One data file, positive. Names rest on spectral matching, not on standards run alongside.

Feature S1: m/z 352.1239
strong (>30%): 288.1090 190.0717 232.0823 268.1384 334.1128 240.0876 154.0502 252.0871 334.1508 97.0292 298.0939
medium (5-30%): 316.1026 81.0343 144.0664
Unassigned. Eluted at 2.2 min.

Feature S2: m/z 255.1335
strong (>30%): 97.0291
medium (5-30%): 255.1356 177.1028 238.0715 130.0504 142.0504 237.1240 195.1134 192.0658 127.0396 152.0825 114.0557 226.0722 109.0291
Ion formula C12H19N2O4+; adduct and structure open. (p = 0.97). Eluted at 2.1 min.
Peak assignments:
97.0291 C5H5O2+
109.0291 C6H5O2+
114.0557 C5H8NO2+
127.0396 C6H7O3+
130.0504 C5H8NO3+
142.0504 C6H8NO3+
177.1028 C10H13N2O+
192.0658 C10H10NO3+
195.1134 C10H15N2O2+
237.1240 C12H17N2O3+
255.1356 C12H19N2O4+ precursor

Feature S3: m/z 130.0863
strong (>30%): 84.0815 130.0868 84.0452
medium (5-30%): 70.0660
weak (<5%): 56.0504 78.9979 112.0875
Ion formula C6H12NO2+; adduct and structure open. Likely class: Carboxylic acids and derivatives. Possibly formed in the source. (p = 1.00). Eluted at 2.2 min.
Peak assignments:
70.0660 C4H8N+
84.0452 C4H6NO+
84.0815 C5H10N+
130.0868 C6H12NO2+ precursor

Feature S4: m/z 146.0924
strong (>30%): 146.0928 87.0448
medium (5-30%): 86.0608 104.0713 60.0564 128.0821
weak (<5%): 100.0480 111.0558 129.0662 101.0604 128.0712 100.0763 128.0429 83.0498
Neutral formula C5H11N3O2 ([M+H]+); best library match 4-guanidinobutanoic acid, SMILES N=C(N)NCCCC(=O)O. (Organic acids and derivatives / Carboxylic acids and derivatives). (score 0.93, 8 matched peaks). Eluted at 2.3 min.
Peak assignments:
86.0608 C4H8NO+
87.0448 C4H7O2+ from *CCCC(=O)O
104.0713 C4H10NO2+
111.0558 C5H7N2O+
128.0821 C5H10N3O+
129.0662 C5H9N2O2+
146.0928 C5H12N3O2+ precursor

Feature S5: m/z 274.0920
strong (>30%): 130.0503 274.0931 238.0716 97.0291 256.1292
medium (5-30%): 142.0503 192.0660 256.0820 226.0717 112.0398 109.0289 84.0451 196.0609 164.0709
Ion formula C11H16NO7+; adduct and structure open. Likely class: Carboxylic acids and derivatives. (p = 0.99). Eluted at 2.2 min.
Peak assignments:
84.0451 C4H6NO+
97.0291 C5H5O2+
109.0289 C6H5O2+
112.0398 C5H6NO2+
130.0503 C5H8NO3+
142.0503 C6H8NO3+
164.0709 C9H10NO2+
192.0660 C10H10NO3+
196.0609 C9H10NO4+
226.0717 C10H12NO5+
238.0716 C11H12NO5+
256.0820 C11H14NO6+
274.0931 C11H16NO7+ precursor

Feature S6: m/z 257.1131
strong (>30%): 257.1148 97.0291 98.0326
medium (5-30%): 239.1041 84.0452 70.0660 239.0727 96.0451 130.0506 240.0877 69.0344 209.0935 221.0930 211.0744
Ion formula C11H17N2O5+; adduct and structure open. (p = 0.98). Eluted at 2.2 min.
Peak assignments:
69.0344 C4H5O+
70.0660 C4H8N+
84.0452 C4H6NO+
96.0451 C5H6NO+
97.0291 C5H5O2+
130.0506 C5H8NO3+
209.0935 C10H13N2O3+
221.0930 C11H13N2O3+
239.1041 C11H15N2O4+
240.0877 C11H14NO5+
257.1148 C11H17N2O5+ precursor

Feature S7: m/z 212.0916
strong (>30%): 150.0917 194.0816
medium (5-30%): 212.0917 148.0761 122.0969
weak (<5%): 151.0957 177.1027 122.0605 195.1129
Ion formula C10H14NO4+; adduct and structure open. (p = 1.00). Eluted at 2.2 min.
Peak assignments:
122.0969 C8H12N+
148.0761 C9H10NO+
150.0917 C9H12NO+
194.0816 C10H12NO3+
212.0917 C10H14NO4+ precursor

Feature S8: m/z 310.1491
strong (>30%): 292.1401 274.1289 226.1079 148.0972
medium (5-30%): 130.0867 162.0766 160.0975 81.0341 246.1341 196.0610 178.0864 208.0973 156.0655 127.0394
Ion C12H24NO8+, likely [M+H]+ of C12H23NO8; structure open. Likely class: Carboxylic acids and derivatives. (p = 0.99). Eluted at 2.3 min.
Peak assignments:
81.0341 C5H5O+
127.0394 C6H7O3+
130.0867 C6H12NO2+
148.0972 C6H14NO3+
156.0655 C7H10NO3+
160.0975 C7H14NO3+
162.0766 C6H12NO4+
178.0864 C10H12NO2+
196.0610 C9H10NO4+
208.0973 C11H14NO3+
226.1079 C11H16NO4+
246.1341 C11H20NO5+
274.1289 C12H20NO6+
292.1401 C12H22NO7+

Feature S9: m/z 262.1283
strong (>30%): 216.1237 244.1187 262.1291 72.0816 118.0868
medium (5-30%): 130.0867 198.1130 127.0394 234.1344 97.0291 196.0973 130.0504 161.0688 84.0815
Ion formula C11H20NO6+; adduct and structure open. Likely class: Carboxylic acids and derivatives. (p = 1.00). Eluted at 2.2 min.
Peak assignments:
72.0816 C4H10N+
84.0815 C5H10N+
97.0291 C5H5O2+
118.0868 C5H12NO2+
127.0394 C6H7O3+
130.0504 C5H8NO3+
130.0867 C6H12NO2+
196.0973 C10H14NO3+
198.1130 C10H16NO3+
216.1237 C10H18NO4+
234.1344 C10H20NO5+
244.1187 C11H18NO5+
262.1291 C11H20NO6+ precursor

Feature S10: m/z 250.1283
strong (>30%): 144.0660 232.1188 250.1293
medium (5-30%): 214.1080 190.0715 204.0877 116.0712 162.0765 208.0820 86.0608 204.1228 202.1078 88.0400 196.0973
Ion C10H20NO6+, likely [M+H]+ of C10H19NO6; structure open. (p = 0.90). Eluted at 2.2 min.
Peak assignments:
86.0608 C4H8NO+
88.0400 C3H6NO2+
116.0712 C5H10NO2+
144.0660 C6H10NO3+
162.0765 C6H12NO4+
190.0715 C7H12NO5+
196.0973 C10H14NO3+
202.1078 C9H16NO4+
204.0877 C8H14NO5+
208.0820 C7H14NO6+
214.1080 C10H16NO4+
232.1188 C10H18NO5+
250.1293 C10H20NO6+ precursor

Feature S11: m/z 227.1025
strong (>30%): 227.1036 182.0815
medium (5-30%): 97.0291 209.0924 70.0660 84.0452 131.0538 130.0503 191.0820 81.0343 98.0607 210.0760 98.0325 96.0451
Ion formula C10H15N2O4+; adduct and structure open. (p = 1.00). Eluted at 2.1 min.
Peak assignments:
70.0660 C4H8N+
81.0343 C5H5O+
84.0452 C4H6NO+
96.0451 C5H6NO+
97.0291 C5H5O2+
98.0607 C5H8NO+
130.0503 C5H8NO3+
182.0815 C9H12NO3+
191.0820 C10H11N2O2+
209.0924 C10H13N2O3+
210.0760 C10H12NO4+
227.1036 C10H15N2O4+ precursor

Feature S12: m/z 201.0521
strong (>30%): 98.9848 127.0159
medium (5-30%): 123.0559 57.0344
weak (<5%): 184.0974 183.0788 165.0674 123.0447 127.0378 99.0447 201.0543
Ion C5H14O6P+, likely [M+H]+ of C5H13O6P; structure open. (p = 0.97). Eluted at 2.1 min.
Structure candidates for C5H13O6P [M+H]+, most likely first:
2,3-dihydroxypropyl ethyl hydrogen phosphate, CCOP(=O)(O)OCC(O)CO (0.39)
1,3-dihydroxypropan-2-yl ethyl hydrogen phosphate, CCOP(=O)(O)OC(CO)CO (0.19)
other (0.42)
Peak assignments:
57.0344 C3H5O+
98.9848 H4O4P+
127.0159 C2H8O4P+
201.0543 C5H14O6P+ precursor

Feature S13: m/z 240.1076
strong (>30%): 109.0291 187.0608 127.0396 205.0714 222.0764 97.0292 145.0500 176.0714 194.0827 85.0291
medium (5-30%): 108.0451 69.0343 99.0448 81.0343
Ion formula C8H18NO7+; adduct and structure open. (p = 1.00). Eluted at 2.2 min.
Peak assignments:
69.0343 C4H5O+
81.0343 C5H5O+
85.0291 C4H5O2+
97.0292 C5H5O2+
99.0448 C5H7O2+
109.0291 C6H5O2+
127.0396 C6H7O3+
145.0500 C6H9O4+
187.0608 C8H11O5+
205.0714 C8H13O6+

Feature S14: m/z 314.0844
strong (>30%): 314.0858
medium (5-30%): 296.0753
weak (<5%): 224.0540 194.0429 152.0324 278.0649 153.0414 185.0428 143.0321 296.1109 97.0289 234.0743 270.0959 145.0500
Ion formula C11H17NNaO8+; adduct and structure open. (p = 0.99). Eluted at 2.2 min.
Peak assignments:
143.0321 C4H8NaO4+
152.0324 C5H7NNaO3+
185.0428 C6H10NaO5+
194.0429 C7H9NNaO4+
224.0540 C8H11NNaO5+
296.0753 C11H15NNaO7+
314.0858 C11H17NNaO8+ precursor

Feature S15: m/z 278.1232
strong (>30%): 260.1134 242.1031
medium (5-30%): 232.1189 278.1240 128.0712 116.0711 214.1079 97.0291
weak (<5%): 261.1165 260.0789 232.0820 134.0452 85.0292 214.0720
Ion C11H20NO7+, likely [M+H]+ of C11H19NO7; structure open. Likely class: Carboxylic acids and derivatives. (p = 0.97). Eluted at 2.2 min.
Structure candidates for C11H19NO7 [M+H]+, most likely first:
N-(1-Deoxy-1-fructosyl)proline, O=C(O)C1CCCN1CC1(O)OC(CO)C(O)C1O (0.27)
O=C(O)C1CCCN1CC1(O)OCC(O)C(O)C1O (0.16)
O=C(OCC1OC(O)C(O)C(O)C1O)C1CCCN1 (0.04)
O=CC(O)C(O)C(O)C(O)CN1CCCC1C(=O)O (in silico) (0.04)
other (0.49)
Peak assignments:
97.0291 C5H5O2+
116.0711 C5H10NO2+
128.0712 C6H10NO2+
214.1079 C10H16NO4+
232.1189 C10H18NO5+
242.1031 C11H16NO5+
260.1134 C11H18NO6+
278.1240 C11H20NO7+ precursor

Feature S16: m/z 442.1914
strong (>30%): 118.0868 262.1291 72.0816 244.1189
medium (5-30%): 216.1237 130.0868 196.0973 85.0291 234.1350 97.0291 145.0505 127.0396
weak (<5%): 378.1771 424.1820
Ion formula C17H32NO12+; adduct and structure open. (p = 1.00). Eluted at 2.2 min.
Peak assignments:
72.0816 C4H10N+
85.0291 C4H5O2+
97.0291 C5H5O2+
118.0868 C5H12NO2+
127.0396 C6H7O3+
130.0868 C6H12NO2+
145.0505 C6H9O4+
196.0973 C10H14NO3+
216.1237 C10H18NO4+
234.1350 C10H20NO5+
244.1189 C11H18NO5+
262.1291 C11H20NO6+
378.1771 C16H28NO9+
424.1820 C17H30NO11+

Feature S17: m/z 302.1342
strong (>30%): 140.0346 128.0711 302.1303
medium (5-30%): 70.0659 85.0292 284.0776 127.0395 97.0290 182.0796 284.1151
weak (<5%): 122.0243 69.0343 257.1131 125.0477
Ion formula C12H20N3O6+; adduct and structure open. (p = 0.99). Eluted at 2.1 min.
Peak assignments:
69.0343 C4H5O+
70.0659 C4H8N+
85.0292 C4H5O2+
97.0290 C5H5O2+
122.0243 C6H4NO2+
127.0395 C6H7O3+
128.0711 C6H10NO2+
140.0346 C6H6NO3+

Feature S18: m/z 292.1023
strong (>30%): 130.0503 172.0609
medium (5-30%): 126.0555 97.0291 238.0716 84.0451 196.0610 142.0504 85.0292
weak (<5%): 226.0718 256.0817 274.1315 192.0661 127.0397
Ion formula C11H18NO8+; adduct and structure open. (p = 0.96). Eluted at 2.1 min.
Peak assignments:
84.0451 C4H6NO+
85.0292 C4H5O2+
97.0291 C5H5O2+
126.0555 C6H8NO2+
130.0503 C5H8NO3+
142.0504 C6H8NO3+
172.0609 C7H10NO4+
196.0610 C9H10NO4+
226.0718 C10H12NO5+
238.0716 C11H12NO5+

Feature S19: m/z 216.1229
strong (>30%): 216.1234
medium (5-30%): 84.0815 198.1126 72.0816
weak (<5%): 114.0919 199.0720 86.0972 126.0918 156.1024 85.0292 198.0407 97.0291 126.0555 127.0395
Ion formula C10H18NO4+; adduct and structure open. (p = 0.99). Eluted at 2.1 min.
Peak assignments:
72.0816 C4H10N+
84.0815 C5H10N+
85.0292 C4H5O2+
86.0972 C5H12N+
97.0291 C5H5O2+
114.0919 C6H12NO+
126.0555 C6H8NO2+
126.0918 C7H12NO+
127.0395 C6H7O3+
156.1024 C8H14NO2+
198.1126 C10H16NO3+
216.1234 C10H18NO4+ precursor

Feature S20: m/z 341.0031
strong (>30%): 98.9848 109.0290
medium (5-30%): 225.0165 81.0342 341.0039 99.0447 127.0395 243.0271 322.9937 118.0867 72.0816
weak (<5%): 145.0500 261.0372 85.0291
Ion C6H15O12P2+, likely [M+H]+ of C6H14O12P2; structure open. Likely class: Organooxygen compounds. (p = 0.98). Eluted at 2.2 min.
Structure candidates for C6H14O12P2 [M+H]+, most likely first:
1,6-di-O-phosphono-fructose, O=C(COP(=O)(O)O)C(O)C(O)C(O)COP(=O)(O)O (0.16)
Fosfructose, O=P(O)(O)OCC1OC(O)(COP(=O)(O)O)C(O)C1O (0.14)
1D-Myo-inositol 1,3-bisphosphate, O=P(O)(O)OC1C(O)C(O)C(O)C(OP(=O)(O)O)C1O (0.09)
Glucose-1,6-diphosphate, O=P(O)(O)OCC1OC(OP(=O)(O)O)C(O)C(O)C1O (0.07)
O=P(O)(O)OCC1OC(O)C(OP(=O)(O)O)C(O)C1O (in silico) (0.04)
other (0.50)
Peak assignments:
81.0342 C5H5O+
98.9848 H4O4P+
99.0447 C5H7O2+
109.0290 C6H5O2+
127.0395 C6H7O3+
145.0500 C6H9O4+
243.0271 C6H12O8P+
322.9937 C6H13O11P2+
341.0039 C6H15O12P2+ precursor

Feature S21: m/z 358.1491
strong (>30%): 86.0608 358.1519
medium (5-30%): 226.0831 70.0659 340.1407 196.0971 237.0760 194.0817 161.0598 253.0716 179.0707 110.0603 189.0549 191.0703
Formula only (level 4): ion C16H24NO8+; adduct uncertain. Eluted at 2.3 min.
Peak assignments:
70.0659 C4H8N+
86.0608 C4H8NO+
110.0603 C6H8NO+
161.0598 C10H9O2+
179.0707 C10H11O3+
189.0549 C11H9O3+
191.0703 C11H11O3+
194.0817 C10H12NO3+
196.0971 C10H14NO3+
237.0760 C12H13O5+
253.0716 C12H13O6+
340.1407 C16H22NO7+
358.1519 C16H24NO8+ precursor

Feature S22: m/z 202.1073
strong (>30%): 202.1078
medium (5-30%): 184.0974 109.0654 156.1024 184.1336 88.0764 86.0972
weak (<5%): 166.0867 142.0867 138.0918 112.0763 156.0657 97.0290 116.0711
Ion formula C9H16NO4+; adduct and structure open. (p = 1.00). Eluted at 2.2 min.
Peak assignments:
86.0972 C5H12N+
88.0764 C4H10NO+
97.0290 C5H5O2+
109.0654 C7H9O+
112.0763 C6H10NO+
116.0711 C5H10NO2+
138.0918 C8H12NO+
142.0867 C7H12NO2+
156.0657 C7H10NO3+
156.1024 C8H14NO2+
166.0867 C9H12NO2+
184.0974 C9H14NO3+
202.1078 C9H16NO4+ precursor

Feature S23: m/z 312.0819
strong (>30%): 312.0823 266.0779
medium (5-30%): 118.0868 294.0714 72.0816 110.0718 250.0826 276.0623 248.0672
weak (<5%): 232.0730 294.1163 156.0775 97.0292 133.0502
C12H14N3O7+ fits the precursor and fragments; [M+H]+ of C12H13N3O7. Structure not assigned. Eluted at 2.2 min.
Peak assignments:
72.0816 C4H10N+
97.0292 C5H5O2+
110.0718 C5H8N3+
133.0502 C5H9O4+
156.0775 C6H10N3O2+
232.0730 C11H10N3O3+
248.0672 C11H10N3O4+
250.0826 C11H12N3O4+
266.0779 C11H12N3O5+
276.0623 C12H10N3O5+
312.0823 C12H14N3O7+ precursor

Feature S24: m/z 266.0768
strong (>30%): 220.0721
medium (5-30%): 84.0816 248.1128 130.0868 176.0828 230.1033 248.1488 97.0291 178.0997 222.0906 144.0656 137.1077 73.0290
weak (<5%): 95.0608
Precursor ion composition C11H12N3O5+; no structure assigned. Possibly an in-source product of S23. Eluted at 2.2 min.
Peak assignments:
73.0290 C3H5O2+
95.0608 C5H7N2+
97.0291 C5H5O2+
176.0828 C9H10N3O+
220.0721 C10H10N3O3+

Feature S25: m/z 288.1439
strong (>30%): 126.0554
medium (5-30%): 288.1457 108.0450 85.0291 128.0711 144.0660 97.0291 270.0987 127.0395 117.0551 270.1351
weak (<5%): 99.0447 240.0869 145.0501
Ion formula C13H22NO6+; adduct and structure open. (p = 0.95). Eluted at 2.1 min.
Peak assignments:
85.0291 C4H5O2+
97.0291 C5H5O2+
99.0447 C5H7O2+
108.0450 C6H6NO+
117.0551 C5H9O3+
126.0554 C6H8NO2+
127.0395 C6H7O3+
128.0711 C6H10NO2+
144.0660 C6H10NO3+
145.0501 C6H9O4+
240.0869 C11H14NO5+
270.1351 C13H20NO5+
288.1457 C13H22NO6+ precursor

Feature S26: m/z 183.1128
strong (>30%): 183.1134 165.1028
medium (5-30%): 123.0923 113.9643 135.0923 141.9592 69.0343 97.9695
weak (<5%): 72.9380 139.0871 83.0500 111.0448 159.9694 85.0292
Ion C9H15N2O2+, likely [M+H]+ of C9H14N2O2; structure open. (p = 0.75). Eluted at 2.1 min.
Peak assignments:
69.0343 C4H5O+
83.0500 C5H7O+
123.0923 C7H11N2+
135.0923 C8H11N2+
139.0871 C7H11N2O+
165.1028 C9H13N2O+
183.1134 C9H15N2O2+ precursor

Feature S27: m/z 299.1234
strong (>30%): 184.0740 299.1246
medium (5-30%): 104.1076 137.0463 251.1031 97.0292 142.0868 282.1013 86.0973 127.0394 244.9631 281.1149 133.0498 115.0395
Level 4: C13H19N2O6+. Eluted at 2.2 min.
Peak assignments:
86.0973 C5H12N+
97.0292 C5H5O2+
104.1076 C5H14NO+
115.0395 C5H7O3+
127.0394 C6H7O3+
133.0498 C5H9O4+
142.0868 C7H12NO2+
184.0740 C9H12O4+•
251.1031 C12H15N2O4+
281.1149 C13H17N2O5+
299.1246 C13H19N2O6+ precursor

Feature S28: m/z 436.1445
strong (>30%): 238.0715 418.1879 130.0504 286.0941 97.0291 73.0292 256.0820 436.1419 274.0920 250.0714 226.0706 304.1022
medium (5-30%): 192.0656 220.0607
Ion formula C17H26NO12+; adduct and structure open. (p = 0.94). Eluted at 2.1 min.
Peak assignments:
73.0292 C3H5O2+
97.0291 C5H5O2+
130.0504 C5H8NO3+
192.0656 C10H10NO3+
220.0607 C11H10NO4+
238.0715 C11H12NO5+
256.0820 C11H14NO6+
286.0941 C12H16NO7+
436.1419 C17H26NO12+ precursor

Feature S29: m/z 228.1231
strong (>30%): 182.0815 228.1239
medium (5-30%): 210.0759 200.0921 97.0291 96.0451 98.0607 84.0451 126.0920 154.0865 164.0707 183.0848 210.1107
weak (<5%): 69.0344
Ion formula C11H18NO4+; adduct and structure open. (p = 1.00). Eluted at 2.2 min.
Peak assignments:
69.0344 C4H5O+
84.0451 C4H6NO+
96.0451 C5H6NO+
97.0291 C5H5O2+
98.0607 C5H8NO+
126.0920 C7H12NO+
154.0865 C8H12NO2+
164.0707 C9H10NO2+
182.0815 C9H12NO3+
200.0921 C9H14NO4+
228.1239 C11H18NO4+ precursor

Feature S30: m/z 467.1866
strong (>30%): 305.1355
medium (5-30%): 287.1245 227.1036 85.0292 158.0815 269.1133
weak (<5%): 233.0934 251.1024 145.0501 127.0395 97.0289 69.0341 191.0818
Ion formula C18H31N2O12+; adduct and structure open. (p = 1.00). Eluted at 2.1 min.
Peak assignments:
85.0292 C4H5O2+
158.0815 C7H12NO3+
227.1036 C10H15N2O4+
287.1245 C12H19N2O6+
305.1355 C12H21N2O7+

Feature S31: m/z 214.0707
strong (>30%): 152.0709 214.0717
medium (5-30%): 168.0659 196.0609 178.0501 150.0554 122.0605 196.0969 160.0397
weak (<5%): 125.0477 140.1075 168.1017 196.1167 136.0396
Ion formula C9H12NO5+; adduct and structure open. (p = 1.00). Eluted at 2.3 min.
Peak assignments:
122.0605 C7H8NO+
150.0554 C8H8NO2+
152.0709 C8H10NO2+
160.0397 C9H6NO2+
168.0659 C8H10NO3+
178.0501 C9H8NO3+
196.0609 C9H10NO4+
214.0717 C9H12NO5+ precursor

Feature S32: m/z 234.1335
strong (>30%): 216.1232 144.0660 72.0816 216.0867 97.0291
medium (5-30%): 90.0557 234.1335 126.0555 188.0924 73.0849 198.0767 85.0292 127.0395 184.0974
Ion formula C10H20NO5+; adduct and structure open. (p = 0.98). Eluted at 2.2 min.
Peak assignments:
72.0816 C4H10N+
85.0292 C4H5O2+
90.0557 C3H8NO2+
97.0291 C5H5O2+
126.0555 C6H8NO2+
127.0395 C6H7O3+
144.0660 C6H10NO3+
184.0974 C9H14NO3+
188.0924 C8H14NO4+
216.1232 C10H18NO4+
234.1335 C10H20NO5+ precursor

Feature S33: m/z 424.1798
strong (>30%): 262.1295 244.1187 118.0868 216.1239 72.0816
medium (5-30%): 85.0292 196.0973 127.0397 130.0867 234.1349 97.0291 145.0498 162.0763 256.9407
Ion formula C17H30NO11+; adduct and structure open. (p = 1.00). Eluted at 2.2 min.
Peak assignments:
72.0816 C4H10N+
85.0292 C4H5O2+
97.0291 C5H5O2+
118.0868 C5H12NO2+
127.0397 C6H7O3+
130.0867 C6H12NO2+
145.0498 C6H9O4+
162.0763 C6H12NO4+
196.0973 C10H14NO3+
216.1239 C10H18NO4+
234.1349 C10H20NO5+
244.1187 C11H18NO5+
262.1295 C11H20NO6+

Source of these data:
Source given for the study: cereal vinegar sediment (food)
Mass spectrometer: Q Exactive HF-X
Preparation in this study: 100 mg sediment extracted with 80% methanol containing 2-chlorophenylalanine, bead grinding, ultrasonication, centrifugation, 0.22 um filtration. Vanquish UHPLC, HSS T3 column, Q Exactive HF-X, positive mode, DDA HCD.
Material: cereal vinegar sediment
Extract: 80% methanol
Method: positive mode, HSS T3, Q Exactive HF-X
Project: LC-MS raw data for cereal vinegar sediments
Tags: cereal vinegar sediment, LC-MS
